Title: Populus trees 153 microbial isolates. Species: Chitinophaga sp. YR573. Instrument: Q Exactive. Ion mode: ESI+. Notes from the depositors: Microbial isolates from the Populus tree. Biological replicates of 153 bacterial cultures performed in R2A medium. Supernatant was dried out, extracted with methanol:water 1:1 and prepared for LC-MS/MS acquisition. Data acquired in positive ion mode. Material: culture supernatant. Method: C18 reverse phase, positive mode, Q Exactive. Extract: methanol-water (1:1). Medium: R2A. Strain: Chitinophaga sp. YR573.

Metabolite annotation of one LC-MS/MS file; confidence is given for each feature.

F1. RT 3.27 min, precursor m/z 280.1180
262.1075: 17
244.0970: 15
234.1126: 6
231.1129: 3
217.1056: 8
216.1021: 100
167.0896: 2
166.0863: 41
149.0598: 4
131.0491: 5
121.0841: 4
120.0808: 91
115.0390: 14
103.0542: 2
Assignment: C14H18NO5+; most likely C14H17NO5 as [M+H]+. No structure assigned. Likely class: Carboxylic acids and derivatives.
Possible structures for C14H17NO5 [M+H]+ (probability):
- 5-[[(1S)-1-carboxy-2-phenylethyl]amino]-5-oxopentanoic acid, O=C(O)CCCC(=O)NC(Cc1ccccc1)C(=O)O, p=0.14
- CC(CC(=O)NC(Cc1ccccc1)C(=O)O)C(=O)O (in silico), p=0.04
- CC(CC(=O)O)C(=O)NC(Cc1ccccc1)C(=O)O (in silico), p=0.04
- something else, p=0.78
Peak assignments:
- 115.0390 = C5H7O3+ (loss of C9H11NO2)
- 120.0808 = C8H10N+ (loss of C6H8O5)
- 131.0491 = C9H7O+ (loss of C5H11NO4)
- 149.0598 = C9H9O2+ (loss of C5H9NO3)
- 166.0863 = C9H12NO2+ (loss of C5H6O3)
- 216.1021 = C13H14NO2+ (loss of CH2O2 + H2O)
- 234.1126 = C13H16NO3+ (loss of CH2O2)
- 244.0970 = C14H14NO3+ (loss of 2 H2O)
- 262.1075 = C14H16NO4+ (loss of H2O)

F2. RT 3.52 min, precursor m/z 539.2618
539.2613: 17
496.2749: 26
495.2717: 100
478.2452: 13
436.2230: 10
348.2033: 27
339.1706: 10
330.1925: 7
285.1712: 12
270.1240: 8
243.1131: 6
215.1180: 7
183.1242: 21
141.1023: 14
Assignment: C27H35N6O6+; most likely C27H34N6O6 as [M+H]+. No structure assigned. Likely class: Carboxylic acids and derivatives.
Peak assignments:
- 141.1023 = C7H13N2O+
- 183.1242 = C8H15N4O+
- 215.1180 = C13H15N2O+
- 243.1131 = C14H15N2O2+
- 270.1240 = C15H16N3O2+
- 285.1712 = C16H21N4O+
- 339.1706 = C20H23N2O3+
- 348.2033 = C17H26N5O3+ (loss of C10H9NO3)
- 436.2230 = C25H30N3O4+ (loss of C2H5N3O2)
- 478.2452 = C26H32N5O4+ (loss of CH3NO2)
- 495.2717 = C26H35N6O4+ (loss of CO2)
- 539.2613 = precursor

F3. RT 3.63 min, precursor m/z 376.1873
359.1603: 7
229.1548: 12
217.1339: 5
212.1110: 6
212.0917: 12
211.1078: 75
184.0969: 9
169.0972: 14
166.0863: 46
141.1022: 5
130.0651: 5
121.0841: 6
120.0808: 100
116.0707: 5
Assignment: C19H26N3O5+; most likely C19H25N3O5 as [M+H]+. No structure assigned. Likely class: Carboxylic acids and derivatives.
Possible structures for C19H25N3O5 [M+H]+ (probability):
- CC(C)CC1NC(=O)C(CC(=O)NC(Cc2ccccc2)C(=O)O)NC1=O (in silico), p=0.22
- something else, p=0.78
Peak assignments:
- 116.0707 = C5H10NO2+
- 120.0808 = C8H10N+
- 130.0651 = C9H8N+
- 141.1022 = C7H13N2O+
- 166.0863 = C9H12NO2+
- 169.0972 = C8H13N2O2+
- 184.0969 = C9H14NO3+ (loss of C10H12N2O2)
- 211.1078 = C10H15N2O3+ (loss of C9H11NO2)
- 212.0917 = C10H14NO4+ (loss of C9H12N2O)
- 217.1339 = C13H17N2O+ (loss of C6H9NO4)
- 229.1548 = C11H21N2O3+ (loss of C8H5NO2)
- 359.1603 = C19H23N2O5+ (loss of NH3)

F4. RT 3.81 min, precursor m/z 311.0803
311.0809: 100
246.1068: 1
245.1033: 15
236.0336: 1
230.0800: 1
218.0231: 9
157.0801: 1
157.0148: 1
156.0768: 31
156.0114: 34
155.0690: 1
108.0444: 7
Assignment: Putatively Sulfadimethoxine (C12H14N4O4S, [M+H]+): COc1cc(NS(=O)(=O)c2ccc(N)cc2)nc(OC)n1. (Benzene and substituted derivatives).
Peak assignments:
- 108.0444 = C6H6NO+
- 156.0114 = C6H6NO2S+ (*S(=O)(=O)c1ccc(N)cc1)
- 156.0768 = C6H10N3O2+ (*Nc1cc(OC)nc(OC)n1)
- 218.0231 = C6H8N3O4S+ (*S(=O)(=O)Nc1cc(OC)nc(OC)n1)
- 245.1033 = C12H13N4O2+ (loss of H2O2S)
- 311.0809 = precursor

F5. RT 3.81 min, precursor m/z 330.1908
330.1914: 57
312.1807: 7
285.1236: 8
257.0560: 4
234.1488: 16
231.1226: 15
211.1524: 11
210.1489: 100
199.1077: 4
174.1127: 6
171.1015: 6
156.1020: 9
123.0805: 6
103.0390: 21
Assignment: The ion is C16H28NO6+. Likely class: Carboxylic acids and derivatives.
Peak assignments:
- 103.0390 = C4H7O3+
- 123.0805 = C8H11O+
- 156.1020 = C8H14NO2+ (loss of C8H14O4)
- 171.1015 = C9H15O3+ (loss of C7H13NO3)
- 174.1127 = C8H16NO3+ (loss of C8H12O3)
- 210.1489 = C12H20NO2+ (loss of C4H8O4)
- 231.1226 = C11H19O5+ (loss of C5H9NO)
- 234.1488 = C14H20NO2+ (loss of C2H8O4)
- 312.1807 = C16H26NO5+ (loss of H2O)
- 330.1914 = precursor

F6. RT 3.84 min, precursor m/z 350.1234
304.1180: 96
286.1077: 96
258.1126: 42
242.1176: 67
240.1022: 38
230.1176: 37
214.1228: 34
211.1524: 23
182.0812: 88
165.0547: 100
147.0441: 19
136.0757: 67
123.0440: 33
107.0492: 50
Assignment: The ion is C17H20NO7+. Likely class: Carboxylic acids and derivatives.
Peak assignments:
- 107.0492 = C7H7O+
- 123.0440 = C7H7O2+
- 136.0757 = C8H10NO+
- 147.0441 = C9H7O2+
- 165.0547 = C9H9O3+ (loss of C8H11NO4)
- 182.0812 = C9H12NO3+ (loss of C8H8O4)
- 214.1228 = C14H16NO+ (loss of C3H4O6)
- 230.1176 = C14H16NO2+ (loss of C3H4O5)
- 240.1022 = C15H14NO2+ (loss of C2H6O5)
- 242.1176 = C15H16NO2+ (loss of C2H4O5)
- 258.1126 = C15H16NO3+ (loss of C2H4O4)
- 286.1077 = C16H16NO4+ (loss of CH2O2 + H2O)
- 304.1180 = C16H18NO5+ (loss of CH2O2)

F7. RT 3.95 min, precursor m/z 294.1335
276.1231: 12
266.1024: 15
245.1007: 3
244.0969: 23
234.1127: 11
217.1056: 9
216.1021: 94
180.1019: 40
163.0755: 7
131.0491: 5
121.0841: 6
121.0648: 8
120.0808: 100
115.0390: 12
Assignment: C15H20NO5+; most likely C15H19NO5 as [M+H]+. No structure assigned. Likely class: Carboxylic acids and derivatives.
Possible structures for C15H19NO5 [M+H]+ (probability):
- COC(=O)C(Cc1ccccc1)NC(=O)CC(C)C(=O)O, p=0.06
- COC(=O)C(Cc1ccccc1)NC(=O)CCCC(=O)O, p=0.05
- COC(=O)C(Cc1ccccc1)NC(=O)C(C)CC(=O)O, p=0.05
- something else, p=0.84
Peak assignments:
- 115.0390 = C5H7O3+ (loss of C10H13NO2)
- 120.0808 = C8H10N+ (loss of C7H10O5)
- 121.0648 = C8H9O+ (loss of C7H11NO4)
- 131.0491 = C9H7O+ (loss of C6H13NO4)
- 163.0755 = C10H11O2+ (loss of C5H9NO3)
- 180.1019 = C10H14NO2+ (loss of C5H6O3)
- 216.1021 = C13H14NO2+ (loss of C2H6O3)
- 234.1127 = C13H16NO3+ (loss of C2H4O2)
- 244.0969 = C14H14NO3+ (loss of CH6O2)
- 266.1024 = C13H16NO5+ (loss of C2H4)
- 276.1231 = C15H18NO4+ (loss of H2O)

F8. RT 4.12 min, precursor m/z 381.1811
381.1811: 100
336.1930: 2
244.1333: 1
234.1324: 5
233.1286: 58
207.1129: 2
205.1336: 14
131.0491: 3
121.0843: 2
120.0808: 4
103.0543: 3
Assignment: Not annotated.

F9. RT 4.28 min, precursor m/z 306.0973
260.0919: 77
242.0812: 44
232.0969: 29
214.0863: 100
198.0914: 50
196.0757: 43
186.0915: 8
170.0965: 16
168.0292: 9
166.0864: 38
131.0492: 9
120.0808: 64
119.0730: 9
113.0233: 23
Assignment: The ion is C15H16NO6+. Likely class: Carboxylic acids and derivatives.
Peak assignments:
- 113.0233 = C5H5O3+ (loss of C10H11NO3)
- 120.0808 = C8H10N+ (loss of C7H6O6)
- 131.0492 = C9H7O+ (loss of C6H9NO5)
- 166.0864 = C9H12NO2+ (loss of C6H4O4)
- 168.0292 = C7H6NO4+ (loss of C8H10O2)
- 170.0965 = C12H12N+ (loss of C3H4O6)
- 186.0915 = C12H12NO+ (loss of C3H4O5)
- 196.0757 = C13H10NO+ (loss of C2H6O5)
- 198.0914 = C13H12NO+ (loss of C2H4O5)
- 214.0863 = C13H12NO2+ (loss of C2H4O4)
- 232.0969 = C13H14NO3+ (loss of C2H2O3)
- 242.0812 = C14H12NO3+ (loss of CH2O2 + H2O)
- 260.0919 = C14H14NO4+ (loss of CH2O2)

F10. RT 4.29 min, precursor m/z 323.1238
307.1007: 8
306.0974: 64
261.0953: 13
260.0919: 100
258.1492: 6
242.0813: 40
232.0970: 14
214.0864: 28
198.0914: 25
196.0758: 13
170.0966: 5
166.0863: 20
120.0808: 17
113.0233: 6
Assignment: The ion is C15H19N2O6+. Likely class: Carboxylic acids and derivatives.
Peak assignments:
- 113.0233 = C5H5O3+
- 120.0808 = C8H10N+
- 166.0863 = C9H12NO2+ (loss of C6H7NO4)
- 170.0966 = C12H12N+ (loss of C3H7NO6)
- 196.0758 = C13H10NO+ (loss of C2H9NO5)
- 198.0914 = C13H12NO+ (loss of C2H7NO5)
- 214.0864 = C13H12NO2+ (loss of C2H7NO4)
- 232.0970 = C13H14NO3+ (loss of C2H5NO3)
- 242.0813 = C14H12NO3+ (loss of CH7NO3)
- 260.0919 = C14H14NO4+ (loss of CH5NO2)
- 306.0974 = C15H16NO6+ (loss of NH3)

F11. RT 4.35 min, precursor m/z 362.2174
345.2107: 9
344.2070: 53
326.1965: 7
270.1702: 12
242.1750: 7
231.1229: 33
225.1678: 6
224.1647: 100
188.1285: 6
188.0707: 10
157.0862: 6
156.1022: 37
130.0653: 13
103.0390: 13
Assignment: C17H32NO7+; most likely C17H31NO7 as [M+H]+. No structure assigned. Likely class: Carboxylic acids and derivatives.
Peak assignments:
- 103.0390 = C4H7O3+
- 130.0653 = C9H8N+
- 156.1022 = C8H14NO2+
- 157.0862 = C8H13O3+
- 188.0707 = C11H10NO2+ (loss of C6H22O5)
- 188.1285 = C9H18NO3+ (loss of C8H14O4)
- 224.1647 = C13H22NO2+ (loss of C4H10O5)
- 231.1229 = C11H19O5+ (loss of C6H13NO2)
- 242.1750 = C13H24NO3+ (loss of C4H8O4)
- 270.1702 = C14H24NO4+ (loss of C3H8O3)
- 326.1965 = C17H28NO5+ (loss of 2 H2O)
- 344.2070 = C17H30NO6+ (loss of H2O)

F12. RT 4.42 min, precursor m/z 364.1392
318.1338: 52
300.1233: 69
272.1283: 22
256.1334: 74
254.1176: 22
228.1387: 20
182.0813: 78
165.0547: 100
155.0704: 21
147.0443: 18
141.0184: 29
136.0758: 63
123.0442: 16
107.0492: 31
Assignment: The ion is C18H22NO7+. Likely class: Carboxylic acids and derivatives.
Peak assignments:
- 107.0492 = C7H7O+
- 123.0442 = C7H7O2+
- 136.0758 = C8H10NO+
- 141.0184 = C6H5O4+
- 147.0443 = C9H7O2+
- 155.0704 = C8H11O3+
- 165.0547 = C9H9O3+ (loss of C9H13NO4)
- 182.0813 = C9H12NO3+ (loss of C9H10O4)
- 228.1387 = C15H18NO+ (loss of C3H4O6)
- 254.1176 = C16H16NO2+ (loss of C2H6O5)
- 256.1334 = C16H18NO2+ (loss of C2H4O5)
- 272.1283 = C16H18NO3+ (loss of C2H4O4)
- 300.1233 = C17H18NO4+ (loss of CH2O2 + H2O)
- 318.1338 = C17H20NO5+ (loss of CH2O2)

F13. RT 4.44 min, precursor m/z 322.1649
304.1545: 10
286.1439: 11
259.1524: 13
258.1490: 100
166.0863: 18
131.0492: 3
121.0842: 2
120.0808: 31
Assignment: C17H24NO5+; most likely C17H23NO5 as [M+H]+. No structure assigned. Likely class: Carboxylic acids and derivatives.
Peak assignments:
- 120.0808 = C8H10N+
- 166.0863 = C9H12NO2+ (loss of C8H12O3)
- 258.1490 = C16H20NO2+ (loss of CH2O2 + H2O)
- 286.1439 = C17H20NO3+ (loss of 2 H2O)
- 304.1545 = C17H22NO4+ (loss of H2O)

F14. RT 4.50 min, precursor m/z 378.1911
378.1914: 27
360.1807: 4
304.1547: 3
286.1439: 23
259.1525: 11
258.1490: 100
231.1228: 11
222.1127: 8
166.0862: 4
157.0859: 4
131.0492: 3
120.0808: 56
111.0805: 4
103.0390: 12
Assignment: The ion is C20H28NO6+. Likely class: Carboxylic acids and derivatives.
Peak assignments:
- 103.0390 = C4H7O3+
- 120.0808 = C8H10N+
- 222.1127 = C12H16NO3+ (loss of C8H12O3)
- 231.1228 = C11H19O5+ (loss of C9H9NO)
- 258.1490 = C16H20NO2+ (loss of C4H8O4)
- 286.1439 = C17H20NO3+ (loss of C3H8O3)
- 378.1914 = precursor

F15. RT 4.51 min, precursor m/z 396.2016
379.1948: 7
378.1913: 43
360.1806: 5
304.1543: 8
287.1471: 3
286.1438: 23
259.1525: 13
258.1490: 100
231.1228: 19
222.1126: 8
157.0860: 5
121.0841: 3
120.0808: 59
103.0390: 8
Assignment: C20H30NO7+; most likely C20H29NO7 as [M+H]+. No structure assigned. Likely class: Carboxylic acids and derivatives.
Peak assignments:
- 103.0390 = C4H7O3+
- 120.0808 = C8H10N+
- 157.0860 = C8H13O3+
- 222.1126 = C12H16NO3+ (loss of C8H14O4)
- 231.1228 = C11H19O5+ (loss of C9H11NO2)
- 258.1490 = C16H20NO2+ (loss of C4H10O5)
- 286.1438 = C17H20NO3+ (loss of C3H10O4)
- 304.1543 = C17H22NO4+ (loss of C3H8O3)
- 360.1806 = C20H26NO5+ (loss of 2 H2O)
- 378.1913 = C20H28NO6+ (loss of H2O)

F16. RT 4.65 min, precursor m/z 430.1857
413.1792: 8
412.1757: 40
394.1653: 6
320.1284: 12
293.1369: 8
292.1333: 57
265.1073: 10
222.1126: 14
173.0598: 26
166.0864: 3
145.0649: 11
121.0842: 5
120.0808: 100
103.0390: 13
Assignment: C23H28NO7+; most likely C23H27NO7 as [M+H]+. No structure assigned. Likely class: Carboxylic acids and derivatives.
Peak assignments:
- 103.0390 = C4H7O3+
- 120.0808 = C8H10N+
- 145.0649 = C10H9O+
- 173.0598 = C11H9O2+
- 222.1126 = C12H16NO3+
- 265.1073 = C14H17O5+ (loss of C9H11NO2)
- 292.1333 = C19H18NO2+ (loss of C4H10O5)
- 320.1284 = C20H18NO3+ (loss of C3H10O4)
- 394.1653 = C23H24NO5+ (loss of 2 H2O)
- 412.1757 = C23H26NO6+ (loss of H2O)

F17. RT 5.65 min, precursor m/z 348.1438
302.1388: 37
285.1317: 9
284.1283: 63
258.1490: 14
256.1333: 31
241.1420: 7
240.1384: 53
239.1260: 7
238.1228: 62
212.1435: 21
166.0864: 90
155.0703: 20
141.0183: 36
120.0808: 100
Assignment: C18H22NO6+; most likely C18H21NO6 as [M+H]+. No structure assigned. Likely class: Carboxylic acids and derivatives.
Peak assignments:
- 120.0808 = C8H10N+
- 141.0183 = C6H5O4+
- 155.0703 = C8H11O3+ (loss of C10H11NO3)
- 166.0864 = C9H12NO2+ (loss of C9H10O4)
- 212.1435 = C15H18N+ (loss of C3H4O6)
- 238.1228 = C16H16NO+ (loss of C2H6O5)
- 240.1384 = C16H18NO+ (loss of C2H4O5)
- 256.1333 = C16H18NO2+ (loss of C2H4O4)
- 258.1490 = C16H20NO2+ (loss of C2H2O4)
- 284.1283 = C17H18NO3+ (loss of CH2O2 + H2O)
- 302.1388 = C17H20NO4+ (loss of CH2O2)

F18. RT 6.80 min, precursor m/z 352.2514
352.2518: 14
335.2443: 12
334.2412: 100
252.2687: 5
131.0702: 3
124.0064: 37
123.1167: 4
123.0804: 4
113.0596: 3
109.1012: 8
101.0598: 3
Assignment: C17H38NO4S+; most likely C17H37NO4S as [M+H]+. No structure assigned. Likely class: Organic sulfonic acids and derivatives.
Possible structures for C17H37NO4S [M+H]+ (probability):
- Capnine, CC(C)CCCCCCCCCCCC(O)C(N)CS(=O)(=O)O, p=0.30
- CCCCCCCCCCCCCCC(O)C(N)CS(=O)(=O)O (in silico), p=0.08
- something else, p=0.62
Peak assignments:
- 109.1012 = C8H13+
- 123.0804 = C8H11O+
- 123.1167 = C9H15+
- 124.0064 = C2H6NO3S+
- 252.2687 = C17H34N+ (loss of H4O4S)
- 334.2412 = C17H36NO3S+ (loss of H2O)
- 352.2518 = precursor

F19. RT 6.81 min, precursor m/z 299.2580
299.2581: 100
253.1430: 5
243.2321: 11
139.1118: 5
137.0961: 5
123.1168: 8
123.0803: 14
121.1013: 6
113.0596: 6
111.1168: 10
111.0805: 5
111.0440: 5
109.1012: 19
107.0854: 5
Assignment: The ion is C18H35O3+.
Peak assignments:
- 107.0854 = C8H11+ (loss of C10H24O3)
- 109.1012 = C8H13+ (loss of C10H22O3)
- 111.0440 = C6H7O2+ (loss of C12H28O)
- 111.0805 = C7H11O+ (loss of C11H24O2)
- 111.1168 = C8H15+ (loss of C10H20O3)
- 113.0596 = C6H9O2+ (loss of C12H26O)
- 121.1013 = C9H13+ (loss of C9H22O3)
- 123.0803 = C8H11O+ (loss of C10H24O2)
- 123.1168 = C9H15+ (loss of C9H20O3)
- 137.0961 = C9H13O+ (loss of C9H22O2)
- 139.1118 = C9H15O+ (loss of C9H20O2)
- 243.2321 = C15H31O2+ (loss of C3H4O)
- 299.2581 = precursor

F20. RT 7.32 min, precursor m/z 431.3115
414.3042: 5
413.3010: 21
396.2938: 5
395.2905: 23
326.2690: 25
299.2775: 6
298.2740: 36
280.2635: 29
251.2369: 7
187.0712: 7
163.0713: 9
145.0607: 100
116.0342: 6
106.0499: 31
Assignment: C22H43N2O6+; most likely C22H42N2O6 as [M+H]+. No structure assigned. Likely class: Carboxylic acids and derivatives.
Possible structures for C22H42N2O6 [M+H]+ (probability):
- N-3-hydroxy-13-methyl-hexadecanoyl glycyl-serine, CC(C)CCCCCCCCCCCC(O)CC(=O)NCC(=O)NC(CO)C(=O)O, p=0.30
- CCCCCCCCCCCCCCC(O)CC(=O)NCC(=O)NC(CO)C(=O)O (in silico), p=0.03
- CCCC(C)CCCCCCCCCC(O)CC(=O)NCC(=O)NC(CO)C(=O)O, p=0.03
- something else, p=0.64
Peak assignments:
- 106.0499 = C3H8NO3+
- 116.0342 = C4H6NO3+
- 145.0607 = C5H9N2O3+
- 163.0713 = C5H11N2O4+
- 187.0712 = C7H11N2O4+
- 251.2369 = C17H31O+ (loss of C5H12N2O5)
- 280.2635 = C18H34NO+ (loss of C4H9NO5)
- 298.2740 = C18H36NO2+ (loss of C4H7NO4)
- 326.2690 = C19H36NO3+ (loss of C3H7NO3)
- 395.2905 = C22H39N2O4+ (loss of 2 H2O)
- 413.3010 = C22H41N2O5+ (loss of H2O)

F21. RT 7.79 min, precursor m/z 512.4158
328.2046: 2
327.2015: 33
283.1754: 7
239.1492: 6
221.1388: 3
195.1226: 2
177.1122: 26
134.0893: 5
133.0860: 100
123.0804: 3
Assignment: C26H58NO8+; most likely C26H54O8 as [M+NH4]+. No structure assigned. Likely class: Organooxygen compounds.
Possible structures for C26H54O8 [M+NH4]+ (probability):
- Dodecylheptaglycol, CCCCCCCCCCCCOCCOCCOCCOCCOCCOCCOCCO, p=0.38
- CCCCCCCCCCC(C)OCCOCCOCCOCCOCCOCCOCCO (in silico), p=0.04
- CCCCCCCC(CCCC)OCCOCCOCCOCCOCCOCCOCCO, p=0.04
- something else, p=0.54
Peak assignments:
- 133.0860 = C6H13O3+
- 177.1122 = C8H17O4+
- 239.1492 = C10H23O6+
- 283.1754 = C12H27O7+
- 327.2015 = C14H31O8+ (loss of C12H27N)

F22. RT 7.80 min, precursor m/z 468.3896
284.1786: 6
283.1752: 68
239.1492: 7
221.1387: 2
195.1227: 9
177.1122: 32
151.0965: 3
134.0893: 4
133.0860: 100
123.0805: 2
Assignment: C24H54NO7+; most likely C24H50O7 as [M+NH4]+. No structure assigned. Likely class: Organooxygen compounds.
Possible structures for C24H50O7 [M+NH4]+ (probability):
- Hexaethylene glycol monododecyl ether, CCCCCCCCCCCCOCCOCCOCCOCCOCCOCCO, p=0.30
- CCCCCCCCCCC(C)OCCOCCOCCOCCOCCOCCO (in silico), p=0.07
- CC(C)CC(C)CC(CC(C)C)OCCOCCOCCOCCOCCOCCO, p=0.07
- something else, p=0.56
Peak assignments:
- 195.1227 = C8H19O5+
- 239.1492 = C10H23O6+
- 283.1752 = C12H27O7+ (loss of C12H27N)

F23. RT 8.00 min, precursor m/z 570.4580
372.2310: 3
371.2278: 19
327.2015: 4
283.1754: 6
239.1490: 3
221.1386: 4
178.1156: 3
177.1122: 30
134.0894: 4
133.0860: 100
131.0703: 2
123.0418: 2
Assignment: C29H64NO9+; most likely C29H60O9 as [M+NH4]+. No structure assigned. Likely class: Organooxygen compounds.
Possible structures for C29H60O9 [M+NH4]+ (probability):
- CCCCCCCCCCCC(C)OCCOCCOCCOCCOCCOCCOCCOCCO, p=0.27
- CCCCCCCCCCCCCOCCOCCOCCOCCOCCOCCOCCOCCO, p=0.18
- something else, p=0.55
Peak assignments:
- 133.0860 = C6H13O3+
- 177.1122 = C8H17O4+
- 283.1754 = C12H27O7+
- 371.2278 = C16H35O9+ (loss of C13H29N)

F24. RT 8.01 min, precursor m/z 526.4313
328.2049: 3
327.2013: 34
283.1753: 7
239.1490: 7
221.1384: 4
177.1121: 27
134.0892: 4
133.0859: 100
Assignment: C27H60NO8+; most likely C27H56O8 as [M+NH4]+. No structure assigned. Likely class: Organooxygen compounds.
Possible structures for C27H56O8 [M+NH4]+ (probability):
- CCCCCCCCCCCCCOCCOCCOCCOCCOCCOCCOCCO, p=0.17
- CCCCCCCCCCCC(C)OCCOCCOCCOCCOCCOCCOCCO (in silico), p=0.09
- something else, p=0.74
Peak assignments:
- 239.1490 = C10H23O6+
- 283.1753 = C12H27O7+
- 327.2013 = C14H31O8+ (loss of C13H29N)

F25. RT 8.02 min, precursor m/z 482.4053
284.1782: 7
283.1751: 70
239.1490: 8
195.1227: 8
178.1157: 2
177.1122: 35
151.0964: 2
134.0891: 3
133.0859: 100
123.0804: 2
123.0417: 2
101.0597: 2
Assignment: C25H56NO7+; most likely C25H52O7 as [M+NH4]+. No structure assigned. Likely class: Organooxygen compounds.
Possible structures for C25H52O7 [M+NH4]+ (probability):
- CCCCCCCCCCCCCOCCOCCOCCOCCOCCOCCO, p=0.24
- CCCCCCCCCCCC(C)OCCOCCOCCOCCOCCOCCO (in silico), p=0.08
- something else, p=0.68
Peak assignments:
- 195.1227 = C8H19O5+
- 239.1490 = C10H23O6+
- 283.1751 = C12H27O7+ (loss of C13H29N)

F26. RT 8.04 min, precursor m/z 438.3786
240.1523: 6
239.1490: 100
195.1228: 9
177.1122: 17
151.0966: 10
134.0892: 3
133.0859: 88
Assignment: C23H52NO6+; most likely C23H48O6 as [M+NH4]+. No structure assigned. Likely class: Organooxygen compounds.
Possible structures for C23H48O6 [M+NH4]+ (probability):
- 2-[2-[2-[2-(2-tridecoxyethoxy)ethoxy]ethoxy]ethoxy]ethanol, CCCCCCCCCCCCCOCCOCCOCCOCCOCCO, p=0.13
- CCCCCCCCCCCC(C)OCCOCCOCCOCCOCCO (in silico), p=0.12
- something else, p=0.75
Peak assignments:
- 151.0966 = C6H15O4+
- 195.1228 = C8H19O5+
- 239.1490 = C10H23O6+ (loss of C13H29N)

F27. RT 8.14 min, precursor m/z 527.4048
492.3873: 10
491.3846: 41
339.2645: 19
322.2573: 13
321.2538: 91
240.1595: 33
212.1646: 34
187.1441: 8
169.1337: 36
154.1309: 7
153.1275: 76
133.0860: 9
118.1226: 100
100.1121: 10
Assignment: C29H55N2O6+; most likely C29H54N2O6 as [M+H]+. No structure assigned. Likely class: Carboxylic acids and derivatives.
Peak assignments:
- 100.1121 = C6H14N+
- 118.1226 = C6H16NO+
- 153.1275 = C10H17O+
- 169.1337 = C9H17N2O+
- 187.1441 = C9H19N2O2+
- 212.1646 = C12H22NO2+
- 240.1595 = C13H22NO3+
- 321.2538 = C19H33N2O2+
- 339.2645 = C19H35N2O3+ (loss of C10H20O3)
- 491.3846 = C29H51N2O4+ (loss of 2 H2O)

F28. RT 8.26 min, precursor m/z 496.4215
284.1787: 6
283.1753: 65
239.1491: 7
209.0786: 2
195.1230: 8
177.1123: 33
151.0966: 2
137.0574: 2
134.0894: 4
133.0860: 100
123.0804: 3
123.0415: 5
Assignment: C26H58NO7+; most likely C26H54O7 as [M+NH4]+. No structure assigned. Likely class: Organooxygen compounds.
Possible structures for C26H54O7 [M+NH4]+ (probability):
- 3,6,9,12,15,18-Hexaoxadotriacontan-1-ol, CCCCCCCCCCCCCCOCCOCCOCCOCCOCCOCCO, p=0.43
- CCCCCCCCCCCCC(C)OCCOCCOCCOCCOCCOCCO (in silico), p=0.07
- something else, p=0.50
Peak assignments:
- 195.1230 = C8H19O5+
- 239.1491 = C10H23O6+
- 283.1753 = C12H27O7+

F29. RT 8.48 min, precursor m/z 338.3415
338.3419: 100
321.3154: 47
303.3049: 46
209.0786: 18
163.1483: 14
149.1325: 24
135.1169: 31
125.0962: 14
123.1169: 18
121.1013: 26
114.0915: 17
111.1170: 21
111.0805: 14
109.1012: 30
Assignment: Level 3: C22H43NO | [M+H]+ | FA 22:1 amide or isomer. The chain is known only by its carbons and double bonds. Belongs to fatty acid amide.
Peak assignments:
- 109.1012 = C8H13+
- 111.1170 = C8H15+
- 114.0915 = C6H12NO+
- 121.1013 = C9H13+
- 123.1169 = C9H15+
- 135.1169 = C10H15+
- 149.1325 = C11H17+ (loss of C11H27NO)
- 163.1483 = C12H19+ (loss of C10H25NO)
- 303.3049 = C22H39+ (loss of H2O + NH3)
- 321.3154 = C22H41O+ (loss of NH3)
- 338.3419 = precursor

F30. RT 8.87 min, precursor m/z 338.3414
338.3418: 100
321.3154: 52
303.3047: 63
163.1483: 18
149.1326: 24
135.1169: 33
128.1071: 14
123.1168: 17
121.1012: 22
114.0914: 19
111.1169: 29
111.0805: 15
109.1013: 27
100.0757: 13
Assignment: FA 22:1 amide, C22H43NO, [M+H]+ (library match). Class: fatty acid amide.
Peak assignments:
- 109.1013 = C8H13+
- 111.1169 = C8H15+
- 114.0914 = C6H12NO+
- 121.1012 = C9H13+
- 123.1168 = C9H15+
- 128.1071 = C7H14NO+
- 135.1169 = C10H15+
- 149.1326 = C11H17+ (loss of C11H27NO)
- 163.1483 = C12H19+ (loss of C10H25NO)
- 303.3047 = C22H39+ (loss of H2O + NH3)
- 321.3154 = C22H41O+ (loss of NH3)
- 338.3418 = precursor
